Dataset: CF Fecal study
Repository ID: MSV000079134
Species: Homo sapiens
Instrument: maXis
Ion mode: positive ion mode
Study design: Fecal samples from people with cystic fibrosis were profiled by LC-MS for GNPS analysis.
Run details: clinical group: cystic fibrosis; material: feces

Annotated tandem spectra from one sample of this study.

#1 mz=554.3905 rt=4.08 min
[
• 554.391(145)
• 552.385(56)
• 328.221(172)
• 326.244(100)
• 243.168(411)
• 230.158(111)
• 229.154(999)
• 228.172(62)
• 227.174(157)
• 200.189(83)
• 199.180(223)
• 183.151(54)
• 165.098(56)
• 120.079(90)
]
Ion C28H52N5O6+, likely [M+H]+ of C28H51N5O6; structure open. Likely class: Polypeptides.
Annotated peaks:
165.098 C4H13N4O3+
199.180 C11H23N2O+
228.172 C11H22N3O2+
229.154 C11H21N2O3+
326.244 C17H32N3O3+

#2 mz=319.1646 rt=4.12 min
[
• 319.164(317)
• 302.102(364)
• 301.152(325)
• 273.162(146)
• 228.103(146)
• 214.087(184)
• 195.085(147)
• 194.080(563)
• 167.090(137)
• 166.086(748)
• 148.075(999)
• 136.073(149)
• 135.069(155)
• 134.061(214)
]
Ion C17H23N2O4+, likely [M+H]+ of C17H22N2O4; structure open.
Annotated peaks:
134.061 C8H8NO+ loss of C9H15NO3
135.069 C8H9NO+•
148.075 C9H10NO+ loss of C8H13NO3
166.086 C9H12NO2+ loss of C8H11NO2
194.080 C10H12NO3+ loss of C7H11NO
214.087 C13H12NO2+ loss of C4H11NO2
228.103 C14H14NO2+ loss of C3H9NO2
319.164 C17H23N2O4+ (precursor)

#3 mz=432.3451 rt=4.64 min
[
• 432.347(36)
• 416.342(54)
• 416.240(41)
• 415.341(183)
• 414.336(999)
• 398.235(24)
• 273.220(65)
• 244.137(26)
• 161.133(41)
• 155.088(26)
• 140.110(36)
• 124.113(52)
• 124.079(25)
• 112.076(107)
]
Ion C27H46NO3+, likely [M+H]+ of C27H45NO3; structure open. Likely class: Steroids and steroid derivatives.
Possible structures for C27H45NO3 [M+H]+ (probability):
CC1CNC2C(C)C3C(CC4C5CCC6CC(O)CCC6(C)C5CCC43C)OC2(O)C1, p=0.11
CC1CNC2(CC1O)OC1CC3C4CCC5CC(O)CCC5(C)C4CCC3(C)C1C2C, p=0.06
Peimine, CC1CCC2N(C1)CC1C3CC4C(CC(O)C5CC(O)CCC54C)C3CCC1C2(C)O, p=0.04
something else, p=0.79
Annotated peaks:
112.076 C6H10NO+
161.133 C12H17+
273.220 C19H29O+ loss of C8H17NO2
414.336 C27H44NO2+ loss of H2O
432.347 C27H46NO3+ (precursor)

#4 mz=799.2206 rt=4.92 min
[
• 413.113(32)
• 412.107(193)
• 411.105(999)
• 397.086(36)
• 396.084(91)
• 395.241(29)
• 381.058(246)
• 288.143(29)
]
Composition C40H40NaO16+; not identified further.
Annotated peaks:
381.058 C18H14NaO8+
411.105 C20H20NaO8+

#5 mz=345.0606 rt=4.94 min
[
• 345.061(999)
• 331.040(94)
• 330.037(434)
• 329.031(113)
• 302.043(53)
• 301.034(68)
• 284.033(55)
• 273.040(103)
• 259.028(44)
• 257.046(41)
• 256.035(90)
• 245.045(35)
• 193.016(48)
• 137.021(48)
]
Ion C17H13O8+, likely [M+H]+ of C17H12O8; structure open. Likely class: Flavonoids.
Annotated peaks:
245.045 C13H9O5+ loss of C4H4O3
273.040 C14H9O6+ loss of C3H4O2
284.033 C15H8O6+•
301.034 C15H9O7+ loss of C2H4O
302.043 C15H10O7+•
329.031 C16H9O8+ loss of CH4
330.037 C16H10O8+•
345.061 C17H13O8+ (precursor)

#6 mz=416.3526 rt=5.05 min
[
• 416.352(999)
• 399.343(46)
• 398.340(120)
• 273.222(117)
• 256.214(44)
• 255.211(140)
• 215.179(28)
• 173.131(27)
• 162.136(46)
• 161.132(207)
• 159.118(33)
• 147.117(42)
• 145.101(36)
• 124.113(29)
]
Level 3: C27H45NO2 | [M+H]+ | Tomatidine or isomer | CC1CCC2(NC1)OC1CC3C4CCC5CC(O)CCC5(C)C4CCC3(C)C1C2C. Compound class: Lipids and lipid-like molecules > Steroids and steroid derivatives.
Annotated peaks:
124.113 C8H14N+
145.101 C11H13+
147.117 C11H15+
159.118 C12H15+
161.132 C12H17+
215.179 C16H23+
255.211 C19H27+ loss of C8H19NO2
273.222 C19H29O+ loss of C8H17NO
398.340 C27H44NO+ loss of H2O
416.352 C27H46NO2+ (precursor)

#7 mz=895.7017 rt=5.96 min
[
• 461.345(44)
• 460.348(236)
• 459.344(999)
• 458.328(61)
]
Composition C54H96NaO8+; not identified further.
Annotated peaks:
459.344 C27H48NaO4+

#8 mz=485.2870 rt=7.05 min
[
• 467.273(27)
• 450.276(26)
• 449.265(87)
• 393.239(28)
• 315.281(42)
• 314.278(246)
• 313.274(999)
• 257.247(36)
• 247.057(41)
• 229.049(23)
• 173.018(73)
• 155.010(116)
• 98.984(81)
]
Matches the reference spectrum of LPG 16:0: C22H45O9P, ion [M+H]+. Branching and the place of the chain on the backbone are not determined.
Annotated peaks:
155.010 C3H8O5P+
247.057 C6H16O8P+
257.247 C16H33O2+
313.274 C19H37O3+ loss of C3H9O6P
449.265 C22H42O7P+ loss of 2 H2O

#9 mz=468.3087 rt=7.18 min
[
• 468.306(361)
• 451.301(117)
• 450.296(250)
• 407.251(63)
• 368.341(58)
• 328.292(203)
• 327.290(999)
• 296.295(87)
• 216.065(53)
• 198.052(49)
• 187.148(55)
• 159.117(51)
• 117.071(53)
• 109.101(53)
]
Lipid: LPE 17:0 (C22H46NO7P, [M+H]+).
Annotated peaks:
109.101 C8H13+
117.071 C9H9+
159.117 C12H15+
187.148 C14H19+
198.052 C5H13NO5P+
296.295 C19H38NO+ loss of C3H9O6P
327.290 C20H39O3+ loss of C2H8NO4P
450.296 C22H45NO6P+ loss of H2O
468.306 C22H47NO7P+ (precursor)

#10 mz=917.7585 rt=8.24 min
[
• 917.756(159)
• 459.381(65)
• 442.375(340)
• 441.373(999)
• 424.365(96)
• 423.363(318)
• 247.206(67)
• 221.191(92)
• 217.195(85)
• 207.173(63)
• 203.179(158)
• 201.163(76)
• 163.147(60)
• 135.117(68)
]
Composition C60H101O6+; not identified further. Likely class: Prenol lipids.
Annotated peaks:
135.117 C10H15+
201.163 C15H21+
203.179 C15H23+
217.195 C16H25+
221.191 C15H25O+
247.206 C17H27O+
423.363 C30H47O+
441.373 C30H49O2+
917.756 C60H101O6+ (precursor)

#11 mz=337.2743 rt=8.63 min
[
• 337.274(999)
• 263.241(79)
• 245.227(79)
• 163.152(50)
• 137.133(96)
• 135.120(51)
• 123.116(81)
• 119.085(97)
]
Composition C21H37O3+; not identified further.
Annotated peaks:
119.085 C9H11+
137.133 C10H17+
245.227 C18H29+ loss of C3H8O3
337.274 C21H37O3+ (precursor)

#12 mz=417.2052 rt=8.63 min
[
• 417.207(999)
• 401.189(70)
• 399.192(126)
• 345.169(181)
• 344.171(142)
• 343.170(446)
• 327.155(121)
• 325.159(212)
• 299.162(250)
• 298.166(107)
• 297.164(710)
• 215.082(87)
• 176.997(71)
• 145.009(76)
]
Unknown.

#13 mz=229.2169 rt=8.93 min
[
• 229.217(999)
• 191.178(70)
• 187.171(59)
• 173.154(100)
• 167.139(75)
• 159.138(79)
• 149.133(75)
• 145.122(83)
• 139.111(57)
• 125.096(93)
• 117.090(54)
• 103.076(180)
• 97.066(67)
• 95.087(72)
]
Ion C14H29O2+, likely [M+H]+ of C14H28O2; structure open.
Annotated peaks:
95.087 C7H11+ loss of C7H18O2
103.076 C5H11O2+ loss of C9H18
125.096 C8H13O+ loss of C6H16O
145.122 C8H17O2+ loss of C6H12
149.133 C11H17+ loss of C3H12O2
159.138 C9H19O2+ loss of C5H10
173.154 C10H21O2+ loss of C4H8
229.217 C14H29O2+ (precursor)

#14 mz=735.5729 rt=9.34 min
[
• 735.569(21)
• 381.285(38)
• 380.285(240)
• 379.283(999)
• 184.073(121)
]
Composition C42H80NaO8+; not identified further.
Annotated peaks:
184.073 C9H12O4+•
735.569 C42H80NaO8+ (precursor)

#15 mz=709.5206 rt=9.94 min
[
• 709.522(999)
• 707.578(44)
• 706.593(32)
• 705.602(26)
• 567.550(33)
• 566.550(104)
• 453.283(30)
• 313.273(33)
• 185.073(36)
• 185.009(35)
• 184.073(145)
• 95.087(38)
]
No confident match or formula.

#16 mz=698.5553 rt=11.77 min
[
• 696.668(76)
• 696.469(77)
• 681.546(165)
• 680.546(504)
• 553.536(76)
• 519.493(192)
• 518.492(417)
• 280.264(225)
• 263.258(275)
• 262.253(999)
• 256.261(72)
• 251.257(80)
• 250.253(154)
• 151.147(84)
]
Ion C40H76NO8+, likely [M+H]+ of C40H75NO8; structure open.
Annotated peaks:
151.147 C11H19+
250.253 C17H32N+
262.253 C18H32N+
280.264 C18H34NO+
518.492 C34H64NO2+ loss of C6H12O6
553.536 C39H69O+ loss of CH7NO7
680.546 C40H74NO7+ loss of H2O

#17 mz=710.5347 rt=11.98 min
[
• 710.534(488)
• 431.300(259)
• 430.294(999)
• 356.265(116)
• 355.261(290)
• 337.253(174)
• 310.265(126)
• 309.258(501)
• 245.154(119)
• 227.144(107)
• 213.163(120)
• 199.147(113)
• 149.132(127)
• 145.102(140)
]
Ion C44H72NO6+, likely [M+H]+ of C44H71NO6; structure open. Likely class: Steroids and steroid derivatives.
Possible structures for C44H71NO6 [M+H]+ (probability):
CCCCCC=CCC=CCCCCCCCC(=O)OC1CCC2(C)C(CCC3C2CC(=O)C2(C)C(C(C)CCC(=O)NCC(=O)O)CCC32)C1 (in silico), p=0.16
something else, p=0.84
Annotated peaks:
145.102 C11H13+
149.132 C11H17+
199.147 C15H19+
213.163 C16H21+
227.144 C16H19O+
245.154 C16H21O2+
309.258 C23H33+
337.253 C24H33O+
430.294 C26H40NO4+
710.534 C44H72NO6+ (precursor)

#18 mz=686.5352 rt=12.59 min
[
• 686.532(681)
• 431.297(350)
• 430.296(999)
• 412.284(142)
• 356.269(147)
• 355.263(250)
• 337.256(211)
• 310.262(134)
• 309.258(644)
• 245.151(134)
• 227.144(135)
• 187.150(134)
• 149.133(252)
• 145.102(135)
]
Ion C42H72NO6+, likely [M+H]+ of C42H71NO6; structure open. Likely class: Steroids and steroid derivatives.
Possible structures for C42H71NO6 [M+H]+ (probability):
CCCCCCCCCCCCCCCC(=O)OC1CCC2(C)C(CCC3C2CC(=O)C2(C)C(C(C)CCC(=O)NCC(=O)O)CCC32)C1 (in silico), p=0.21
something else, p=0.79
Annotated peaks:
145.102 C11H13+
149.133 C11H17+
227.144 C16H19O+
309.258 C23H33+
355.263 C24H35O2+
412.284 C26H38NO3+
430.296 C26H40NO4+
686.532 C42H72NO6+ (precursor)

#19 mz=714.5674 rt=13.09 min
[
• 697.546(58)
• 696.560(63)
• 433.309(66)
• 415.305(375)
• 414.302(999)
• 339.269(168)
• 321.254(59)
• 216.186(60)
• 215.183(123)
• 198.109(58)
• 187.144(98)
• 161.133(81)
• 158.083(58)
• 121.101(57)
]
Ion C44H76NO6+, likely [M+H]+ of C44H75NO6; structure open. Likely class: Steroids and steroid derivatives.
Possible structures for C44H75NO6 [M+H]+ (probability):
CCCCCCCCC=CCCCCCCCC(=O)OC1CCC2(C)C(CCC3C2CC(O)C2(C)C(C(C)CCC(=O)NCC(=O)O)CCC32)C1 (in silico), p=0.10
CCCCCCCCC=CCCCCCCCC(=O)OC1CC2C(CCC3CC(O)CCC32C)C2CCC(C(C)CCC(=O)NCC(=O)O)C12C (in silico), p=0.03
something else, p=0.87
Annotated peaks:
121.101 C9H13+
161.133 C12H17+
339.269 C24H35O+
414.302 C26H40NO3+
696.560 C44H74NO5+ loss of H2O
